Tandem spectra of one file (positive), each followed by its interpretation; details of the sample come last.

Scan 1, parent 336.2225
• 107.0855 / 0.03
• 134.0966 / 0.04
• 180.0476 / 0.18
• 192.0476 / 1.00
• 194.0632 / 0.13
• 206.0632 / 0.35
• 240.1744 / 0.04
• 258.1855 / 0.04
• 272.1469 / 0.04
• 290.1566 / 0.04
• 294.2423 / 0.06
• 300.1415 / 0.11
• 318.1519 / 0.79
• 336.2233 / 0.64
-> Unknown. RT = 310 s

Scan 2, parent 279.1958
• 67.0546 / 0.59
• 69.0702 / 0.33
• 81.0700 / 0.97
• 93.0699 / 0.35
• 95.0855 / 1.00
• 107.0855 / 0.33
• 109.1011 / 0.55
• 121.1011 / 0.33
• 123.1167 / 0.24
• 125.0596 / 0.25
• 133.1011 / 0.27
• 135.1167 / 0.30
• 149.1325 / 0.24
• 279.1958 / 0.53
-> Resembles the [M+H]+ spectrum of FA 18:3;O (m/z 295.2268); the precursor differs by -CH4. That gives C17H26O3 ([M+H]+). The scaffold is a hypothesis. RT = 312 s.
Peaks: 67.0546: C5H7+; 69.0702: C5H9+; 81.0700: C6H9+; 93.0699: C7H9+; 95.0855: C7H11+; 107.0855: C8H11+; 109.1011: C8H13+; 121.1011: C9H13+; 123.1167: C9H15+; 133.1011: C10H13+; 135.1167: C10H15+; 149.1325: C11H17+; 279.1958: C17H27O3+ (precursor)

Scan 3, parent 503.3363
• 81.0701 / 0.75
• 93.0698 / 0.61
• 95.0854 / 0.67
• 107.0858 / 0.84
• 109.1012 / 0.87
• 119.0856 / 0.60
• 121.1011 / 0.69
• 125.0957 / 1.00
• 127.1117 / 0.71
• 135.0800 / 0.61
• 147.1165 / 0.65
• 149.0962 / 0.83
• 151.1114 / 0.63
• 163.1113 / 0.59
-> The ion is C30H47O6+. RT = 313 s.
Peaks: 81.0701: C6H9+; 93.0698: C7H9+; 95.0854: C7H11+; 107.0858: C8H11+; 109.1012: C8H13+; 119.0856: C9H11+; 121.1011: C9H13+; 125.0957: C8H13O+; 127.1117: C8H15O+; 135.0800: C9H11O+; 147.1165: C11H15+; 149.0962: C10H13O+; 151.1114: C10H15O+; 163.1113: C11H15O+

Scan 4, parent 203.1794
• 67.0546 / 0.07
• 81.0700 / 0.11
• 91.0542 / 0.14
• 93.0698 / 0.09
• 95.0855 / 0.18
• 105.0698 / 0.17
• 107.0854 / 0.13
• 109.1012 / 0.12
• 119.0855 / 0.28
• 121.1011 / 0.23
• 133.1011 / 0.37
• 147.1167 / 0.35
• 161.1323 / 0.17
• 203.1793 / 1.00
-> The ion is C15H23+. RT = 313 s.
Peaks: 67.0546: C5H7+; 81.0700: C6H9+; 91.0542: C7H7+; 93.0698: C7H9+; 95.0855: C7H11+; 105.0698: C8H9+; 107.0854: C8H11+; 109.1012: C8H13+; 119.0855: C9H11+; 121.1011: C9H13+; 133.1011: C10H13+; 147.1167: C11H15+; 161.1323: C12H17+; 203.1793: C15H23+ (precursor)

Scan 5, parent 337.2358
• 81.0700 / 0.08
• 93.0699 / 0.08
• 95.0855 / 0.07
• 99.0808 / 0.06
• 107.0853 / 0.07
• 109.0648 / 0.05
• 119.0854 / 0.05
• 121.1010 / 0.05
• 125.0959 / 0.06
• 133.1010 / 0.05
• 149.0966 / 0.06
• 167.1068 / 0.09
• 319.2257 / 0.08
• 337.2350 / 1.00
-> Not annotated. RT = 315 s

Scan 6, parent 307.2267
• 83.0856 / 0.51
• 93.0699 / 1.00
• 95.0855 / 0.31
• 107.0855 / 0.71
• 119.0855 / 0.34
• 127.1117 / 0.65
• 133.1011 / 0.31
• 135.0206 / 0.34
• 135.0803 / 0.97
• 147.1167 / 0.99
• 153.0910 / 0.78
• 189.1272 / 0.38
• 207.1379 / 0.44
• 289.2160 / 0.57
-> Ion C19H31O3+, likely [M+H]+ of C19H30O3; structure open. RT = 316 s.
Peaks: 83.0856: C6H11+; 93.0699: C7H9+; 95.0855: C7H11+; 107.0855: C8H11+; 119.0855: C9H11+; 127.1117: C8H15O+; 133.1011: C10H13+; 135.0803: C9H11O+; 147.1167: C11H15+; 153.0910: C9H13O2+; 189.1272: C13H17O+; 207.1379: C13H19O2+; 289.2160: C19H29O2+

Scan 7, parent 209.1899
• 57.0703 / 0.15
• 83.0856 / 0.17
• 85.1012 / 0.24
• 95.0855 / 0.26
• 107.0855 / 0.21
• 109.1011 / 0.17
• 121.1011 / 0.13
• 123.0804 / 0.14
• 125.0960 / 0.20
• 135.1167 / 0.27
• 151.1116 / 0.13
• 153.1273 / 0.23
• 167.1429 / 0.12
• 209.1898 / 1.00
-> The ion is C14H25O+. RT = 317 s.
Peaks: 57.0703: C4H9+; 83.0856: C6H11+; 85.1012: C6H13+; 95.0855: C7H11+; 107.0855: C8H11+; 109.1011: C8H13+; 121.1011: C9H13+; 123.0804: C8H11O+; 125.0960: C8H13O+; 135.1167: C10H15+; 151.1116: C10H15O+; 153.1273: C10H17O+; 167.1429: C11H19O+; 209.1898: C14H25O+ (precursor)

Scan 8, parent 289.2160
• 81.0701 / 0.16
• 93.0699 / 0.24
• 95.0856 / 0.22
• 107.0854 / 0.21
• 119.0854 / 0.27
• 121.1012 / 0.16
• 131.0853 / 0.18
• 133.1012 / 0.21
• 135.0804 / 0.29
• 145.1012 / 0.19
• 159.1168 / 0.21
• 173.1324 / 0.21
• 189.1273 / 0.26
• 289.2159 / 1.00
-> The ion is C19H29O2+. Co-elutes with scan 6, which gives this ion as a fragment: possibly formed in the source. RT = 318 s.
Peaks: 81.0701: C6H9+; 93.0699: C7H9+; 95.0856: C7H11+; 107.0854: C8H11+; 119.0854: C9H11+; 121.1012: C9H13+; 131.0853: C10H11+; 133.1012: C10H13+; 135.0804: C9H11O+; 145.1012: C11H13+; 159.1168: C12H15+; 173.1324: C13H17+; 189.1273: C13H17O+; 289.2159: C19H29O2+ (precursor)

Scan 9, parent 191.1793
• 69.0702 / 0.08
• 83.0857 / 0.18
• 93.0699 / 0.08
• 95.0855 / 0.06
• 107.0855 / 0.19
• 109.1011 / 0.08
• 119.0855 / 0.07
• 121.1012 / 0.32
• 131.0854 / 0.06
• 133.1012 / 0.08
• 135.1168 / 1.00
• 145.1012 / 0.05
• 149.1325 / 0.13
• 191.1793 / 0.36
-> The ion is C14H23+. RT = 318 s.
Peaks: 69.0702: C5H9+; 83.0857: C6H11+; 93.0699: C7H9+; 95.0855: C7H11+; 107.0855: C8H11+; 109.1011: C8H13+; 119.0855: C9H11+; 121.1012: C9H13+; 133.1012: C10H13+; 135.1168: C10H15+; 149.1325: C11H17+; 191.1793: C14H23+ (precursor)

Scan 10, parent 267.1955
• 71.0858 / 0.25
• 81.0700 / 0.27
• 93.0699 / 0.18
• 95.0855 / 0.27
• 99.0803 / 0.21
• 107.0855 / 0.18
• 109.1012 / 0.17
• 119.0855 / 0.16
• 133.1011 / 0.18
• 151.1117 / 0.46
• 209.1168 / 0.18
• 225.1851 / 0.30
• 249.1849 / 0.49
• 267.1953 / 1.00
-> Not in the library, but it fragments like FA 18:3;O offset by -28.0313 = -C2H4. Ion C16H27O3+, neutral C16H26O3. The link is tentative. RT = 322 s.
Peaks: 71.0858: C5H11+; 81.0700: C6H9+; 93.0699: C7H9+; 95.0855: C7H11+; 99.0803: C6H11O+; 107.0855: C8H11+; 109.1012: C8H13+; 119.0855: C9H11+; 133.1011: C10H13+; 151.1117: C10H15O+; 249.1849: C16H25O2+; 267.1953: C16H27O3+ (precursor)

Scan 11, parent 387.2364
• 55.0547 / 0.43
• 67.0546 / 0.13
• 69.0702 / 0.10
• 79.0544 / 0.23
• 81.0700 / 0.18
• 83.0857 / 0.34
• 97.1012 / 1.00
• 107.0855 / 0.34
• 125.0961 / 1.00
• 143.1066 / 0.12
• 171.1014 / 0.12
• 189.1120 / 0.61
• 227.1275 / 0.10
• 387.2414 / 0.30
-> The ion is C20H35O7+. RT = 324 s.
Peaks: 55.0547: C4H7+; 67.0546: C5H7+; 69.0702: C5H9+; 79.0544: C6H7+; 81.0700: C6H9+; 83.0857: C6H11+; 97.1012: C7H13+; 107.0855: C8H11+; 125.0961: C8H13O+; 143.1066: C8H15O2+; 171.1014: C9H15O3+; 189.1120: C9H17O4+; 227.1275: C12H19O4+; 387.2414: C20H35O7+ (precursor)

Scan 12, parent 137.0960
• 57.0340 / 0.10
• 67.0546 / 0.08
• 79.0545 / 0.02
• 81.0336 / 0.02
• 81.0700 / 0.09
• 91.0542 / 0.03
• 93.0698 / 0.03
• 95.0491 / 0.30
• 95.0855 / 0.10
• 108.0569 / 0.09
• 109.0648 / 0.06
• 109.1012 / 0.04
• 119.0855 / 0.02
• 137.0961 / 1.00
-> The ion is C9H13O+. RT = 325 s.
Peaks: 57.0340: C3H5O+; 67.0546: C5H7+; 79.0545: C6H7+; 81.0336: C5H5O+; 81.0700: C6H9+; 91.0542: C7H7+; 93.0698: C7H9+; 95.0491: C6H7O+; 95.0855: C7H11+; 108.0569: C7H8O+•; 109.0648: C7H9O+; 109.1012: C8H13+; 119.0855: C9H11+; 137.0961: C9H13O+ (precursor)

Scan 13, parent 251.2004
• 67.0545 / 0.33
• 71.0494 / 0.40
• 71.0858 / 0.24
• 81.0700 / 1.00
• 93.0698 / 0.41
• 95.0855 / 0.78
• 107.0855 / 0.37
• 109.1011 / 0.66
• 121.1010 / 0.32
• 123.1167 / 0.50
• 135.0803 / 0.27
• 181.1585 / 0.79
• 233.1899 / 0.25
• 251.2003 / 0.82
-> The ion is C16H27O2+. RT = 325 s.
Peaks: 67.0545: C5H7+; 71.0494: C4H7O+; 71.0858: C5H11+; 81.0700: C6H9+; 93.0698: C7H9+; 95.0855: C7H11+; 107.0855: C8H11+; 109.1011: C8H13+; 121.1010: C9H13+; 123.1167: C9H15+; 135.0803: C9H11O+; 181.1585: C12H21O+; 233.1899: C16H25O+; 251.2003: C16H27O2+ (precursor)

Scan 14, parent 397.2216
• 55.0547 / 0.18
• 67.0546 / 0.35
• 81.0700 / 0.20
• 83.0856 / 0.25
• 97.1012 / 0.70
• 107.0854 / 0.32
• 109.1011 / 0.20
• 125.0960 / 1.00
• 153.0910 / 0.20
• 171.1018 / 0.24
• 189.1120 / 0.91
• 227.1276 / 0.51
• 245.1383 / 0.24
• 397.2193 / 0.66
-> Not annotated. RT = 326 s

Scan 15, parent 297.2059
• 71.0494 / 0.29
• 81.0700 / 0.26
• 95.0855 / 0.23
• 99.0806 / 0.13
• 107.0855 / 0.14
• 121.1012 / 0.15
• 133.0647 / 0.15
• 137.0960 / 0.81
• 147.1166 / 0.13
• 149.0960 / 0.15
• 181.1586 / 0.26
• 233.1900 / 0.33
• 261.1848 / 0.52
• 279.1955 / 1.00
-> Ion C17H29O4+, likely [M+H]+ of C17H28O4; structure open. RT = 327 s.
Peaks: 71.0494: C4H7O+; 81.0700: C6H9+; 95.0855: C7H11+; 99.0806: C6H11O+; 107.0855: C8H11+; 121.1012: C9H13+; 133.0647: C9H9O+; 137.0960: C9H13O+; 147.1166: C11H15+; 149.0960: C10H13O+; 181.1586: C12H21O+; 233.1900: C16H25O+; 261.1848: C17H25O2+; 279.1955: C17H27O3+

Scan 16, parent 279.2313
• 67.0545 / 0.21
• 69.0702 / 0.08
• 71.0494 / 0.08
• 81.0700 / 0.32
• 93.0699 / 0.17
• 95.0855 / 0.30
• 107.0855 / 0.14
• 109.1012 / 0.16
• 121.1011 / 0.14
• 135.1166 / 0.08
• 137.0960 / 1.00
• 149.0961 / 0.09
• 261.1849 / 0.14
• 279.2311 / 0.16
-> Best ion formula, uncertain: C18H31O2+. RT = 329 s.
Peaks: 67.0545: C5H7+; 69.0702: C5H9+; 71.0494: C4H7O+; 81.0700: C6H9+; 93.0699: C7H9+; 95.0855: C7H11+; 107.0855: C8H11+; 109.1012: C8H13+; 121.1011: C9H13+; 135.1166: C10H15+; 137.0960: C9H13O+; 149.0961: C10H13O+; 279.2311: C18H31O2+ (precursor)

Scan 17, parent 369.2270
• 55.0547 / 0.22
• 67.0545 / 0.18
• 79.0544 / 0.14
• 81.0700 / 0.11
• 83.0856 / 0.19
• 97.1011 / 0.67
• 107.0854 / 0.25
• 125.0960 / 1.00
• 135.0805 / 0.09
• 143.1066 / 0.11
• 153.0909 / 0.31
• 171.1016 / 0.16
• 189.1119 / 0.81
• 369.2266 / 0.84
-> The ion is C20H33O6+. RT = 330 s.
Peaks: 55.0547: C4H7+; 67.0545: C5H7+; 79.0544: C6H7+; 81.0700: C6H9+; 83.0856: C6H11+; 97.1011: C7H13+; 107.0854: C8H11+; 125.0960: C8H13O+; 135.0805: C9H11O+; 143.1066: C8H15O2+; 153.0909: C9H13O2+; 171.1016: C9H15O3+; 189.1119: C9H17O4+; 369.2266: C20H33O6+ (precursor)

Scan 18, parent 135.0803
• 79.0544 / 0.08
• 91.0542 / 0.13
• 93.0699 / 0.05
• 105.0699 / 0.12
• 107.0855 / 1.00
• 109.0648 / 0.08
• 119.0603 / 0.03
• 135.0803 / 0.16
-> The ion is C9H11O+. Class: Benzene and substituted derivatives. RT = 333 s.
Peaks: 79.0544: C6H7+; 91.0542: C7H7+; 93.0699: C7H9+; 105.0699: C8H9+; 107.0855: C8H11+; 109.0648: C7H9O+; 135.0803: C9H11O+ (precursor)

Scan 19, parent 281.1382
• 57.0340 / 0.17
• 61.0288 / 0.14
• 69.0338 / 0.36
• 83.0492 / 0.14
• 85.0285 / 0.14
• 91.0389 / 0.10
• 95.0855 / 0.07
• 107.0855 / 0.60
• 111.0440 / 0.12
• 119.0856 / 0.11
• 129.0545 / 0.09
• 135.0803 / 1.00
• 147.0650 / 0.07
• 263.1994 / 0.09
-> The ion is C15H21O5+. RT = 334 s.
Peaks: 57.0340: C3H5O+; 61.0288: C2H5O2+; 69.0338: C4H5O+; 83.0492: C5H7O+; 85.0285: C4H5O2+; 91.0389: C3H7O3+; 95.0855: C7H11+; 107.0855: C8H11+; 111.0440: C6H7O2+; 119.0856: C9H11+; 129.0545: C6H9O3+; 135.0803: C9H11O+; 147.0650: C6H11O4+
Ranked candidates for C15H22O6 [M+H-H2O]+: Cc1ccc(C2OC(CO)C(O)C(C(O)CO)O2)cc1C (27%); Cc1ccc(C2OCC(O)C(C(O)C(O)CO)O2)cc1C (9%); Cc1ccc(C2OCC(O)C(C(O)C(O)CO)O2)c(C)c1 (7%); other (57%)

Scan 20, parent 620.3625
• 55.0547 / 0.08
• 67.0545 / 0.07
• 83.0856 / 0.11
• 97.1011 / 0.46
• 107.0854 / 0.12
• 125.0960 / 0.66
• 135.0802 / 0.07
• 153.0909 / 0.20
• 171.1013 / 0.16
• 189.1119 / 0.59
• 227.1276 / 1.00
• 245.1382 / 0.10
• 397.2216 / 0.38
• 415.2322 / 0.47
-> Best ion formula, uncertain: C30H54NO12+. RT = 335 s.
Peaks: 55.0547: C4H7+; 67.0545: C5H7+; 83.0856: C6H11+; 97.1011: C7H13+; 107.0854: C8H11+; 125.0960: C8H13O+; 135.0802: C9H11O+; 153.0909: C9H13O2+; 171.1013: C9H15O3+; 189.1119: C9H17O4+; 227.1276: C12H19O4+; 245.1382: C12H21O5+; 397.2216: C21H33O7+; 415.2322: C21H35O8+

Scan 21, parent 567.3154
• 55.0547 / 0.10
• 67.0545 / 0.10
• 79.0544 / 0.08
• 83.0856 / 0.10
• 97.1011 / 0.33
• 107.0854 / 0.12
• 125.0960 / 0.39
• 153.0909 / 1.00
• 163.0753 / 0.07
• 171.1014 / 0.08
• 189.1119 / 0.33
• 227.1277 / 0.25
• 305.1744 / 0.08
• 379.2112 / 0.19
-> Best ion formula, uncertain: C30H47O10+. Another ion of the same compound would help confirm this. RT = 336 s.
Peaks: 55.0547: C4H7+; 67.0545: C5H7+; 79.0544: C6H7+; 83.0856: C6H11+; 97.1011: C7H13+; 107.0854: C8H11+; 125.0960: C8H13O+; 153.0909: C9H13O2+; 163.0753: C10H11O2+; 171.1014: C9H15O3+; 189.1119: C9H17O4+; 227.1277: C12H19O4+; 305.1744: C18H25O4+; 379.2112: C21H31O6+

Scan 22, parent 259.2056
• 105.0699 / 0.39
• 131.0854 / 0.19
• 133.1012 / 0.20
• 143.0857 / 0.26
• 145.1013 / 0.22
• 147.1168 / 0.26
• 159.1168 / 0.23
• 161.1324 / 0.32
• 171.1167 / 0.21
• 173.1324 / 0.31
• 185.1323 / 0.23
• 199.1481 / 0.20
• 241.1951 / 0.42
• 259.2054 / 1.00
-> The ion is C18H27O+. Class: Fatty Acyls. RT = 338 s.
Peaks: 105.0699: C8H9+; 131.0854: C10H11+; 133.1012: C10H13+; 143.0857: C11H11+; 145.1013: C11H13+; 147.1168: C11H15+; 159.1168: C12H15+; 161.1324: C12H17+; 171.1167: C13H15+; 173.1324: C13H17+; 185.1323: C14H17+; 199.1481: C15H19+; 241.1951: C18H25+; 259.2054: C18H27O+ (precursor)

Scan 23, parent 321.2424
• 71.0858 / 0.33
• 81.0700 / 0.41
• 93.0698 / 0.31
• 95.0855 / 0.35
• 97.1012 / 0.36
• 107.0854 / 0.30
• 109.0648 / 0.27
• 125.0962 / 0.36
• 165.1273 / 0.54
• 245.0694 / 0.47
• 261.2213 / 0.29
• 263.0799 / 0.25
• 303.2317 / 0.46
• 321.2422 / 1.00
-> The ion is C20H33O3+. RT = 338 s.
Peaks: 71.0858: C5H11+; 81.0700: C6H9+; 93.0698: C7H9+; 95.0855: C7H11+; 97.1012: C7H13+; 107.0854: C8H11+; 109.0648: C7H9O+; 125.0962: C8H13O+; 165.1273: C11H17O+; 261.2213: C18H29O+; 303.2317: C20H31O2+; 321.2422: C20H33O3+ (precursor)

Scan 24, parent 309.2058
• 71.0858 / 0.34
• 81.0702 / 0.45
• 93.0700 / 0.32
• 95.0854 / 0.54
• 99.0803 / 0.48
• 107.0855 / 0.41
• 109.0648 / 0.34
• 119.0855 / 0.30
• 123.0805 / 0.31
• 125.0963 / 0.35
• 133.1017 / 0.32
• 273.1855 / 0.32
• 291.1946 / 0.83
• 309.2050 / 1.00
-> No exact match. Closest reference: FA 18:3;O2 ([M+H-H2O]+ 293.2111), shifted by +15.9949 (+O). Ion formula C18H29O4+. Treat the relationship as a lead only. RT = 340 s.
Peaks: 81.0702: C6H9+; 93.0700: C7H9+; 95.0854: C7H11+; 99.0803: C6H11O+; 107.0855: C8H11+; 109.0648: C7H9O+; 119.0855: C9H11+; 123.0805: C8H11O+; 125.0963: C8H13O+; 133.1017: C10H13+; 291.1946: C18H27O3+; 309.2050: C18H29O4+ (precursor)

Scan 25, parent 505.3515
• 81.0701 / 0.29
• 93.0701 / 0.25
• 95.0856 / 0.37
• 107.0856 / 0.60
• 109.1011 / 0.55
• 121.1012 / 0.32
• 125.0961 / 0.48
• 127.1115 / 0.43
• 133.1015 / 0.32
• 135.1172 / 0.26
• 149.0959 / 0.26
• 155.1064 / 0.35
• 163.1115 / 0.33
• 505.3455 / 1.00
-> Unknown. RT = 340 s

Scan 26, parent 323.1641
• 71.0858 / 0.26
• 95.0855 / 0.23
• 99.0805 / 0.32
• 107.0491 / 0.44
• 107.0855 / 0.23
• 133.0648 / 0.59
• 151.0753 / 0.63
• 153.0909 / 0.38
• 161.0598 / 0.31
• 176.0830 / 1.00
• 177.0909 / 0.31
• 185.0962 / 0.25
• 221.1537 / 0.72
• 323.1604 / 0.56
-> Unknown. RT = 342 s

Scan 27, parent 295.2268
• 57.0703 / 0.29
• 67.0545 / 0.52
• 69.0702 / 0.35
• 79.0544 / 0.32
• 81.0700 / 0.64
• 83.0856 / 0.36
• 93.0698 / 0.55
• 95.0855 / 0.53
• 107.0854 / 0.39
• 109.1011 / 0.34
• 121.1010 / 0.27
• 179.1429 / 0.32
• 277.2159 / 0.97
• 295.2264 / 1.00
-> The ion is C18H31O3+. RT = 342 s.
Peaks: 57.0703: C4H9+; 67.0545: C5H7+; 69.0702: C5H9+; 79.0544: C6H7+; 81.0700: C6H9+; 83.0856: C6H11+; 93.0698: C7H9+; 95.0855: C7H11+; 107.0854: C8H11+; 109.1011: C8H13+; 121.1010: C9H13+; 179.1429: C12H19O+; 277.2159: C18H29O2+; 295.2264: C18H31O3+ (precursor)

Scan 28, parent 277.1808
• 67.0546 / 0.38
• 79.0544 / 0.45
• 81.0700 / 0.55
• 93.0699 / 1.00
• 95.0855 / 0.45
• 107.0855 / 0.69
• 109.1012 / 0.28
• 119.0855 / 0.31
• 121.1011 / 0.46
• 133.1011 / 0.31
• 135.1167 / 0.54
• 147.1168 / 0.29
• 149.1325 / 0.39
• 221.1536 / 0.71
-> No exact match. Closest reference: FA 18:4;O ([M+H-H2O]+ 275.2006), shifted by +1.9793 (+O -CH2). Ion formula C17H25O3+. Treat the relationship as a lead only. RT = 344 s.
Peaks: 67.0546: C5H7+; 79.0544: C6H7+; 81.0700: C6H9+; 93.0699: C7H9+; 95.0855: C7H11+; 107.0855: C8H11+; 109.1012: C8H13+; 119.0855: C9H11+; 121.1011: C9H13+; 133.1011: C10H13+; 135.1167: C10H15+; 147.1168: C11H15+; 221.1536: C14H21O2+

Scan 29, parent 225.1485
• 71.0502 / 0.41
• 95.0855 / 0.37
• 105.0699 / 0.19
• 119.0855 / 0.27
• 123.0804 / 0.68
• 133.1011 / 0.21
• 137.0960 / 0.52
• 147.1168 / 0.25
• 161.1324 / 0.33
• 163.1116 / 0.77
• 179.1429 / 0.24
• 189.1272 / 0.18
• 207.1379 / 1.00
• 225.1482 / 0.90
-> Ion C13H21O3+, likely [M+H]+ of C13H20O3; structure open. RT = 344 s.
Peaks: 95.0855: C7H11+; 105.0699: C8H9+; 119.0855: C9H11+; 123.0804: C8H11O+; 133.1011: C10H13+; 137.0960: C9H13O+; 147.1168: C11H15+; 161.1324: C12H17+; 163.1116: C11H15O+; 179.1429: C12H19O+; 189.1272: C13H17O+; 207.1379: C13H19O2+; 225.1482: C13H21O3+ (precursor)

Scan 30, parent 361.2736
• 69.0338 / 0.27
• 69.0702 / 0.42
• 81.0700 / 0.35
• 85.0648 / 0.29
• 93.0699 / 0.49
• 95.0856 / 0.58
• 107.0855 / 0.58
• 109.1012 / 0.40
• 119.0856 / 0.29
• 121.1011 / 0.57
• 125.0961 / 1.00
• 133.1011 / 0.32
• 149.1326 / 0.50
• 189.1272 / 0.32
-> The ion is C23H37O3+. RT = 347 s.
Peaks: 69.0338: C4H5O+; 69.0702: C5H9+; 81.0700: C6H9+; 85.0648: C5H9O+; 93.0699: C7H9+; 95.0856: C7H11+; 107.0855: C8H11+; 109.1012: C8H13+; 119.0856: C9H11+; 121.1011: C9H13+; 125.0961: C8H13O+; 133.1011: C10H13+; 149.1326: C11H17+; 189.1272: C13H17O+

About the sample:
Source given for the study: environmental samples
Instrument: Q Exactive
Method: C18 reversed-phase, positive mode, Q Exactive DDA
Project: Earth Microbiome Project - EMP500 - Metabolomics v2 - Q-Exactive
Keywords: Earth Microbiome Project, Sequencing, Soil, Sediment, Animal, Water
